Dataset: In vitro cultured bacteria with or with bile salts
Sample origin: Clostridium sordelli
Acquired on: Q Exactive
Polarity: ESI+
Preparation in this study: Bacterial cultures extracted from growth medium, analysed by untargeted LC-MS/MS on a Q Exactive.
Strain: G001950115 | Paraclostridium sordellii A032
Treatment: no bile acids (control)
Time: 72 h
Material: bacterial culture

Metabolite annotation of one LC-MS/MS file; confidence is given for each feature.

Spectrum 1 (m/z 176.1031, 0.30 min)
mz:70.0654 ab:92 "C4H8N+ loss of C2H6N2O3"
mz:71.0687 ab:4
mz:84.0445 ab:20
mz:84.0809 ab:6
mz:88.0393 ab:5
mz:102.0550 ab:11
mz:112.0758 ab:35
mz:113.0710 ab:66 "C5H9N2O+ loss of CH5NO2"
mz:114.0551 ab:12 "C5H8NO2+ loss of CH6N2O"
mz:115.0867 ab:24 "C5H11N2O+ loss of CH3NO2"
mz:116.0707 ab:16 "C5H10NO2+ loss of CH4N2O"
mz:129.0661 ab:4
mz:130.0501 ab:7
mz:130.0865 ab:4
mz:157.0607 ab:4
mz:158.0812 ab:4
mz:159.0764 ab:100 "C6H11N2O3+ loss of NH3"
mz:160.0797 ab:7
What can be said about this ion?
[M+H]+ of C6H13N3O3. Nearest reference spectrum Citrulline, O=C(O)C(N)CCCNC(=N)O; the fit is partial, so an isomer is as likely.

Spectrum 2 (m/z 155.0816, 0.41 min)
mz:70.0654 ab:17 "C4H8N+ loss of C3H3NO2"
mz:71.0687 ab:1
mz:72.9373 ab:2
mz:82.0652 ab:6 "C5H8N+ loss of C2H3NO2"
mz:95.0603 ab:1 "C5H7N2+ loss of C2H4O2"
mz:98.0601 ab:1 "C5H8NO+ loss of C2H3NO"
mz:99.0917 ab:4 "C5H11N2+ loss of C2O2"
mz:109.0762 ab:1 "C6H9N2+ loss of CH2O2"
mz:110.0602 ab:2 "C6H8NO+ loss of CH3NO"
mz:110.0714 ab:14
mz:111.0555 ab:1 "C5H7N2O+ loss of C2H4O"
mz:113.9638 ab:3
mz:115.0867 ab:1
mz:127.0868 ab:16 "C6H11N2O+ loss of CO"
mz:128.0900 ab:1
mz:131.9745 ab:1
mz:137.0712 ab:2 "C7H9N2O+ loss of H2O"
mz:155.0816 ab:100 "precursor"
Annotation?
Ion formula C7H11N2O2+; adduct and structure open. Possibly formed in the source.

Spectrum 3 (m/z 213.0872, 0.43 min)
mz:70.0654 ab:8 "C4H8N+ loss of C5H5NO4"
mz:84.0809 ab:4 "C5H10N+ loss of C4H3NO4"
mz:86.0965 ab:4
mz:125.0711 ab:67 "C6H9N2O+ loss of C3H4O3"
mz:126.0744 ab:4
mz:127.0868 ab:26 "C6H11N2O+ loss of C3H2O3"
mz:153.0659 ab:17 "C7H9N2O2+ loss of C2H4O2"
mz:155.0815 ab:7 "C7H11N2O2+ loss of C2H2O2"
mz:195.0768 ab:100 "C9H11N2O3+ loss of H2O"
mz:196.0803 ab:11
mz:197.0924 ab:34
mz:213.0870 ab:9 "precursor"
Identity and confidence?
Ion C9H13N2O4+, likely [M+H]+ of C9H12N2O4; structure open.
Candidates for C9H12N2O4 [M+H]+, with the chance of each: O=C(O)CC1NC(=O)C2CCCN2C1=O 0.49; 2-(1-cyclobutyl-2,5-dioxoimidazolidin-4-yl)acetic acid, O=C(O)CC1NC(=O)N(C2CCC2)C1=O 0.03; none of these 0.48

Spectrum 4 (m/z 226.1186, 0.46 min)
mz:70.0654 ab:68 "C4H8N+ loss of C6H8N2O3"
mz:72.0810 ab:6 "C4H10N+ loss of C6H6N2O3"
mz:82.0652 ab:6 "C5H8N+ loss of C5H8N2O3"
mz:84.0444 ab:13 "C4H6NO+ loss of C6H10N2O2"
mz:84.0808 ab:26 "C5H10N+ loss of C5H6N2O3"
mz:86.0965 ab:12 "C5H12N+ loss of C5H4N2O3"
mz:110.0602 ab:7 "C6H8NO+ loss of C4H8N2O2"
mz:110.0714 ab:10 "C5H8N3+ loss of C5H8O3"
mz:120.0810 ab:7 "C8H10N+ loss of C2H6N2O3"
mz:125.0712 ab:8 "C6H9N2O+ loss of C4H7NO2"
mz:129.1024 ab:6 "C6H13N2O+ loss of C4H3NO2"
mz:169.0972 ab:5 "C8H13N2O2+ loss of C2H3NO"
mz:181.0973 ab:37 "C9H13N2O2+ loss of CH3NO"
mz:181.1337 ab:6
mz:209.0923 ab:100 "C10H13N2O3+ loss of NH3"
mz:209.1287 ab:34
mz:210.0960 ab:10
mz:211.1443 ab:9
Annotation?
Ion formula C10H16N3O3+; adduct and structure open.
Candidates for C10H15N3O3 [M+H]+, with the chance of each: NC(=O)CCC1NC(=O)C2CCCN2C1=O (in silico) 0.10; 5-oxo-N-(pyrrolidine-2-carbonyl)pyrrolidine-2-carboxamide, O=C1CCC(C(=O)NC(=O)C2CCCN2)N1 0.05; none of these 0.85

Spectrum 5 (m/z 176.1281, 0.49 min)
mz:86.0964 ab:100 "C5H12N+ loss of C3H6O3"
mz:87.0998 ab:5
mz:95.0855 ab:4 "C7H11+ loss of CH7NO3"
mz:130.1228 ab:11 "C7H16NO+ loss of CH2O2"
mz:176.1282 ab:20 "precursor"
Which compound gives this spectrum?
Ion C8H18NO3+, likely [M+H]+ of C8H17NO3; structure open.

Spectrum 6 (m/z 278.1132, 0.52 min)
mz:70.0654 ab:16 "C4H8N+"
mz:84.0445 ab:5 "C4H6NO+ loss of C9H10N2O3"
mz:84.0809 ab:15 "C5H10N+ loss of C8H6N2O4"
mz:85.0397 ab:15 "C3H5N2O+ loss of C10H11NO3"
mz:86.0965 ab:12 "C5H12N+ loss of C8H4N2O4"
mz:104.0528 ab:6
mz:107.0492 ab:18 "C7H7O+ loss of C6H9N3O3"
mz:120.0809 ab:5 "C8H10N+ loss of C5H6N2O4"
mz:129.1024 ab:6
mz:133.0320 ab:7
mz:146.0602 ab:35 "C9H8NO+ loss of C4H8N2O3"
mz:150.0584 ab:8
mz:163.0865 ab:18 "C9H11N2O+ loss of C4H5NO3"
mz:174.0551 ab:7 "C10H8NO2+ loss of C3H8N2O2"
mz:191.0818 ab:41 "C10H11N2O2+ loss of C3H5NO2"
mz:219.0764 ab:25 "C11H11N2O3+ loss of C2H5NO"
mz:261.0869 ab:100 "C13H13N2O4+ loss of NH3"
mz:262.0904 ab:16
Annotation?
Ion C13H16N3O4+, likely [M+H]+ of C13H15N3O4; structure open. Likely class: Carboxylic acids and derivatives.
Candidates, with the chance of each: NC(=O)CC1NC(=O)C(Cc2ccc(O)cc2)NC1=O as [M+H]+ (in silico) 0.20; CC(=O)N1CC(=O)NC(=Cc2ccc(O)cc2)C1=O as [M+NH4]+ 0.04; none of these 0.76

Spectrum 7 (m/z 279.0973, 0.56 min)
mz:70.0654 ab:14 "C4H8N+"
mz:72.0810 ab:5 "C4H10N+"
mz:84.0808 ab:23 "C5H10N+ loss of C8H5NO5"
mz:85.0397 ab:29 "C3H5N2O+ loss of C10H10O4"
mz:86.0965 ab:12
mz:107.0492 ab:60 "C7H7O+ loss of C6H8N2O4"
mz:108.0525 ab:5
mz:129.1024 ab:9
mz:136.0760 ab:8 "C8H10NO+ loss of C5H5NO4"
mz:146.0602 ab:48 "C9H8NO+ loss of C4H7NO4"
mz:163.0865 ab:19 "C9H11N2O+ loss of C4H4O4"
mz:173.0711 ab:5 "C10H9N2O+ loss of C3H6O4"
mz:174.0551 ab:10 "C10H8NO2+ loss of C3H7NO3"
mz:191.0818 ab:43 "C10H11N2O2+ loss of C3H4O3"
mz:219.0764 ab:31 "C11H11N2O3+ loss of C2H4O2"
mz:261.0869 ab:100 "C13H13N2O4+ loss of H2O"
mz:262.0906 ab:17
mz:279.0966 ab:7 "precursor"
What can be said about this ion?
Ion C13H15N2O5+, likely [M+H]+ of C13H14N2O5; structure open.
Candidates for C13H14N2O5 [M+H]+, with the chance of each: O=C(O)CC1NC(=O)C(Cc2ccc(O)cc2)NC1=O (in silico) 0.19; none of these 0.81

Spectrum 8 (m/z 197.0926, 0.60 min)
mz:70.0654 ab:38 "C4H8N+ loss of C5H5NO3"
mz:72.0810 ab:17 "C4H10N+ loss of C5H3NO3"
mz:84.0809 ab:18 "C5H10N+ loss of C4H3NO3"
mz:85.0397 ab:9 "C3H5N2O+ loss of C6H8O2"
mz:86.0965 ab:10
mz:87.0441 ab:10 "C4H7O2+ loss of C5H6N2O"
mz:89.0420 ab:10
mz:99.0918 ab:28 "C5H11N2+ loss of C4H2O3"
mz:111.0918 ab:40 "C6H11N2+ loss of C3H2O3"
mz:113.0347 ab:9 "C4H5N2O2+ loss of C5H8O"
mz:125.0713 ab:21 "C6H9N2O+ loss of C3H4O2"
mz:127.0868 ab:100 "C6H11N2O+ loss of C3H2O2"
mz:136.0760 ab:11 "C8H10NO+ loss of CH3NO2"
mz:153.1024 ab:29 "C8H13N2O+ loss of CO2"
mz:155.0814 ab:8 "C7H11N2O2+ loss of C2H2O"
mz:181.0610 ab:20 "C8H9N2O3+ loss of CH4"
mz:181.0972 ab:14
mz:197.0925 ab:30 "precursor"
What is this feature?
Ion formula C9H13N2O3+; adduct and structure open. Another ion of the same compound would help confirm this.

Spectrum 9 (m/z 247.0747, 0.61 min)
mz:70.0290 ab:13 "C3H4NO+ loss of C6H11NO3S"
mz:70.0654 ab:5 "C4H8N+ loss of C5H7NO4S"
mz:74.0239 ab:7 "C2H4NO2+ loss of C7H11NO2S"
mz:84.0808 ab:8 "C5H10N+ loss of C4H5NO4S"
mz:86.0965 ab:50 "C5H12N+ loss of C4H3NO4S"
mz:111.0554 ab:20 "C5H7N2O+ loss of C4H8O3S"
mz:132.1022 ab:15 "C6H14NO2+ loss of C3HNO2S"
mz:139.0505 ab:15 "C6H7N2O2+ loss of C3H8O2S"
mz:153.0660 ab:10 "C7H9N2O2+ loss of C2H6O2S"
mz:155.1180 ab:12 "C8H15N2O+ loss of CO3S"
mz:181.0610 ab:100 "C8H9N2O3+ loss of CH6OS"
mz:182.0645 ab:9
mz:183.1131 ab:37 "C9H15N2O2+ loss of O2S"
mz:184.0432 ab:5 "C8H10NO2S+ loss of CH5NO2"
mz:184.1165 ab:4
mz:199.0718 ab:41 "C8H11N2O4+ loss of CH4S"
mz:201.1238 ab:33
mz:229.0643 ab:9 "C9H13N2O3S+ loss of H2O"
Annotation?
Ion C9H15N2O4S+, likely [M+H]+ of C9H14N2O4S; structure open.
Candidates, with the chance of each: CSCCC1NC(=O)C(CC(=O)O)NC1=O as [M+H]+ (in silico) 0.15; Asp-Met, CSCCC(NC(=O)C(N)CC(=O)O)C(=O)O as [M+H-H2O]+ 0.04; none of these 0.81

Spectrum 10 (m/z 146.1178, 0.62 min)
mz:55.0547 ab:14 "C4H7+ loss of C3H9NO2"
mz:83.0856 ab:41 "C6H11+ loss of CH5NO2"
mz:84.0808 ab:8 "C5H10N+ loss of C2H6O2"
mz:100.1121 ab:100 "C6H14N+ loss of CH2O2"
mz:101.1154 ab:7
mz:130.0865 ab:4
Identity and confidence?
Ion formula C7H16NO2+; adduct and structure open.

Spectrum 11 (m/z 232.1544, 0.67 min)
mz:60.0812 ab:10 "C3H10N+ loss of C8H12O4"
mz:72.0810 ab:5
mz:85.0285 ab:100 "C4H5O2+ loss of C7H17NO2"
mz:86.0318 ab:4
mz:86.0965 ab:15
mz:173.0810 ab:14 "C8H13O4+ loss of C3H9N"
mz:232.1543 ab:33 "precursor"
What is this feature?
CAR 4:0, C11H21NO4, [M+H]+ (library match).

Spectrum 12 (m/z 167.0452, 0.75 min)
mz:84.9598 ab:8
mz:103.0543 ab:3
mz:112.0394 ab:5 "C5H6NO2+ loss of C2HNO"
mz:120.0809 ab:85
mz:121.0843 ab:10
mz:140.0345 ab:100 "C6H6NO3+ loss of HCN"
mz:141.0378 ab:6
mz:167.0452 ab:87 "precursor"
Which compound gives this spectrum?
Ion C7H7N2O3+, likely [M+H]+ of C7H6N2O3; structure open. Likely class: Pyridines and derivatives.

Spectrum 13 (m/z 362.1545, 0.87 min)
mz:70.0290 ab:22 "C3H4NO+"
mz:70.0655 ab:39 "C4H8N+"
mz:72.0810 ab:23 "C4H10N+"
mz:84.0445 ab:18 "C4H6NO+"
mz:84.0809 ab:30 "C5H10N+"
mz:86.0965 ab:100 "C5H12N+"
mz:88.0393 ab:30 "C3H6NO2+"
mz:110.0714 ab:15 "C5H8N3+"
mz:129.1026 ab:21 "C6H13N2O+"
mz:130.0501 ab:14 "C5H8NO3+"
mz:132.1021 ab:40 "C6H14NO2+"
mz:152.0568 ab:52
mz:158.0445 ab:25 "C6H8NO4+"
mz:173.0558 ab:13 "C6H9N2O4+ loss of C8H15NO4"
mz:185.0559 ab:42 "C7H9N2O4+ loss of C7H15NO4"
mz:187.1443 ab:22 "C9H19N2O2+ loss of C5H5NO6"
mz:189.1236 ab:14 "C8H17N2O3+ loss of C6H7NO5"
mz:231.0614 ab:30 "C8H11N2O6+ loss of C6H13NO2"
What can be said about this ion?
Ion C14H24N3O8+, likely [M+H]+ of C14H23N3O8; structure open.
Candidates for C14H23N3O8 [M+H]+, with the chance of each: Asp-Asp-Ile, CCC(C)C(NC(=O)C(CC(=O)O)NC(=O)C(N)CC(=O)O)C(=O)O 0.31; Asp-Asp-Leu, CC(C)CC(NC(=O)C(CC(=O)O)NC(=O)C(N)CC(=O)O)C(=O)O 0.12; none of these 0.57

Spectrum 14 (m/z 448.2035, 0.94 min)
mz:60.0448 ab:48 "C2H6NO+"
mz:70.0291 ab:26 "C3H4NO+"
mz:70.0654 ab:42 "C4H8N+"
mz:72.0811 ab:22 "C4H10N+"
mz:84.0445 ab:18 "C4H6NO+"
mz:84.0809 ab:26 "C5H10N+"
mz:86.0965 ab:100 "C5H12N+"
mz:117.0659 ab:22 "C4H9N2O2+"
mz:127.0505 ab:43 "C5H7N2O2+"
mz:132.1022 ab:74 "C6H14NO2+"
mz:143.1180 ab:47 "C7H15N2O+"
mz:145.0610 ab:78 "C5H9N2O3+"
mz:173.0559 ab:52 "C6H9N2O4+"
mz:189.1238 ab:39 "C8H17N2O3+"
mz:214.0826 ab:20 "C8H12N3O4+"
mz:242.0768 ab:23 "C9H12N3O5+"
mz:260.0878 ab:23 "C9H14N3O6+ loss of C8H16N2O3"
mz:299.0987 ab:19 "C11H15N4O6+ loss of C6H15NO3"
Which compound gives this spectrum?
Ion C17H30N5O9+, likely [M+H]+ of C17H29N5O9; structure open.

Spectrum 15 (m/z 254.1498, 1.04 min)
mz:81.0700 ab:8 "C6H9+ loss of C6H11N3O3"
mz:95.0604 ab:4
mz:110.0714 ab:100 "C5H8N3+ loss of C7H12O3"
mz:111.0747 ab:7
mz:120.0810 ab:3
mz:156.0768 ab:92 "C6H10N3O2+ loss of C6H10O"
mz:157.0800 ab:7
mz:208.1447 ab:14 "C11H18N3O+ loss of CH2O2"
mz:236.1392 ab:4 "C12H18N3O2+ loss of H2O"
mz:254.1498 ab:31 "precursor"
Annotation?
2-(hexanoylamino)-3-(1H-imidazol-5-yl)propanoic acid, CCCCCC(=O)NC(Cc1cnc[nH]1)C(=O)O or a close isomer (C12H19N3O3, [M+H]+). Likely class: Carboxylic acids and derivatives.
Candidates for C12H19N3O3 [M+H]+, with the chance of each: 2-(hexanoylamino)-3-(1H-imidazol-5-yl)propanoic acid, CCCCCC(=O)NC(Cc1cnc[nH]1)C(=O)O 0.37; His-C6:0, CCCCCC(=O)NC(Cc1ncc[nH]1)C(=O)O 0.04; none of these 0.59

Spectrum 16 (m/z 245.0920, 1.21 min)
mz:70.0655 ab:13 "C4H8N+ loss of C9H5NO3"
mz:84.0809 ab:19
mz:86.0965 ab:49
mz:91.0542 ab:91 "C7H7+ loss of C6H6N2O3"
mz:91.8890 ab:12
mz:114.0664 ab:39
mz:120.0809 ab:12 "C8H10N+ loss of C5H3NO3"
mz:129.1025 ab:19
mz:130.0654 ab:65 "C9H8N+ loss of C4H5NO3"
mz:147.0918 ab:10 "C9H11N2+ loss of C4H2O3"
mz:157.0762 ab:20 "C10H9N2+ loss of C3H4O3"
mz:158.0600 ab:12 "C10H8NO+ loss of C3H5NO2"
mz:175.0868 ab:82 "C10H11N2O+ loss of C3H2O2"
mz:176.0900 ab:11
mz:203.0818 ab:100 "C11H11N2O2+ loss of C2H2O"
mz:204.0852 ab:16
mz:227.1284 ab:12
mz:245.0919 ab:30 "precursor"
Identity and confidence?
Ion formula C13H13N2O3+; adduct and structure open.

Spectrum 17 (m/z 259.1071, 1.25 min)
mz:69.0702 ab:3
mz:70.0655 ab:5 "C4H8N+ loss of C10H7NO3"
mz:72.0810 ab:7 "C4H10N+ loss of C10H5NO3"
mz:84.0445 ab:28 "C4H6NO+ loss of C10H9NO2"
mz:84.0809 ab:12 "C5H10N+ loss of C9H5NO3"
mz:86.0965 ab:17
mz:120.0810 ab:100 "C8H10N+ loss of C6H5NO3"
mz:121.0842 ab:8
mz:126.0552 ab:4 "C6H8NO2+ loss of C8H7NO"
mz:129.1025 ab:10
mz:141.1024 ab:4
mz:144.0659 ab:5 "C6H10NO3+ loss of C8H5N"
mz:169.1337 ab:7
mz:186.0917 ab:7 "C12H12NO+ loss of C2H3NO2"
mz:197.1289 ab:79
mz:231.1129 ab:17 "C13H15N2O2+ loss of CO"
mz:232.1163 ab:4
mz:259.1083 ab:6 "precursor"
Identity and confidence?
Ion formula C14H15N2O3+; adduct and structure open. Likely class: Carboxylic acids and derivatives.
Candidates for C14H16N2O4 [M+H-H2O]+, with the chance of each: 3-(5-benzyl-3,6-dioxopiperazin-2-yl)propanoic acid, O=C(O)CCC1NC(=O)C(Cc2ccccc2)NC1=O 0.41; none of these 0.59

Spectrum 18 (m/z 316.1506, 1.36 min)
mz:70.0654 ab:14 "C4H8N+"
mz:72.0810 ab:8 "C4H10N+"
mz:84.0445 ab:5 "C4H6NO+"
mz:84.0808 ab:10 "C5H10N+"
mz:86.0965 ab:100 "C5H12N+"
mz:115.0504 ab:5 "C4H7N2O2+"
mz:120.0809 ab:10 "C8H10N+ loss of C5H12N2O6"
mz:129.0112 ab:3
mz:129.1025 ab:9 "C6H13N2O+ loss of C7H9NO5"
mz:130.0654 ab:3
mz:132.1023 ab:20 "C6H14NO2+ loss of C7H8N2O4"
mz:143.0453 ab:13 "C5H7N2O3+ loss of C8H15NO3"
mz:159.0760 ab:3
mz:185.0559 ab:41 "C7H9N2O4+ loss of C6H13NO2"
mz:195.9448 ab:3
mz:203.1142 ab:8
mz:220.9178 ab:3
mz:299.0811 ab:3
Identity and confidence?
Ion C13H22N3O6+, likely [M+H]+ of C13H21N3O6; structure open.

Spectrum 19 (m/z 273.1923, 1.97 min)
mz:60.0560 ab:5
mz:70.0654 ab:20 "C4H8N+"
mz:72.0809 ab:5 "C4H10N+"
mz:81.0701 ab:5
mz:84.0809 ab:6
mz:86.0965 ab:10 "C5H12N+ loss of C7H13N3O3"
mz:112.0870 ab:8 "C5H10N3+ loss of C7H15NO3"
mz:115.0867 ab:13 "C5H11N2O+ loss of C7H14N2O2"
mz:116.0708 ab:13 "C5H10NO2+ loss of C7H15N3O"
mz:129.1026 ab:5
mz:130.0654 ab:89 "C9H8N+ loss of C3H17N3O3"
mz:131.0688 ab:6
mz:158.0924 ab:34 "C6H12N3O2+ loss of C6H13NO"
mz:175.1192 ab:27 "C6H15N4O2+ loss of C6H10O"
mz:213.1600 ab:7 "C11H21N2O2+ loss of CH4N2O"
mz:214.1440 ab:17 "C11H20NO3+ loss of CH5N3"
mz:256.1655 ab:17 "C12H22N3O3+ loss of NH3"
mz:273.1921 ab:100 "precursor"
Which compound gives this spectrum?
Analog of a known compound (CCCCCCCC(=O)NC(CCCNC(=N)N)C(=O)O); mass difference -28.0313, -C2H4. 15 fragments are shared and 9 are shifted. Ion C12H25N4O3+, neutral C12H24N4O3. Most simply C2H4 fewer (chain two carbons shorter), position undetermined. The formula is firmer than the structure.

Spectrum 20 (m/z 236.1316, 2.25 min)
mz:61.0111 ab:6 "C2H5S+ loss of C8H17NO3"
mz:86.0965 ab:100 "C5H12N+ loss of C5H10O3S"
mz:87.0999 ab:5
mz:124.1124 ab:5 "C8H14N+ loss of C2H8O3S"
mz:142.1228 ab:6 "C8H16NO+ loss of C2H6O2S"
mz:172.1152 ab:4
mz:188.1284 ab:17 "C9H18NO3+ loss of CH4S"
mz:190.1263 ab:7 "C9H20NOS+ loss of CH2O2"
mz:219.1050 ab:15 "C10H19O3S+ loss of NH3"
mz:236.1315 ab:16 "precursor"
Identity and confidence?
Ion C10H22NO3S+, likely [M+H]+ of C10H21NO3S; structure open.
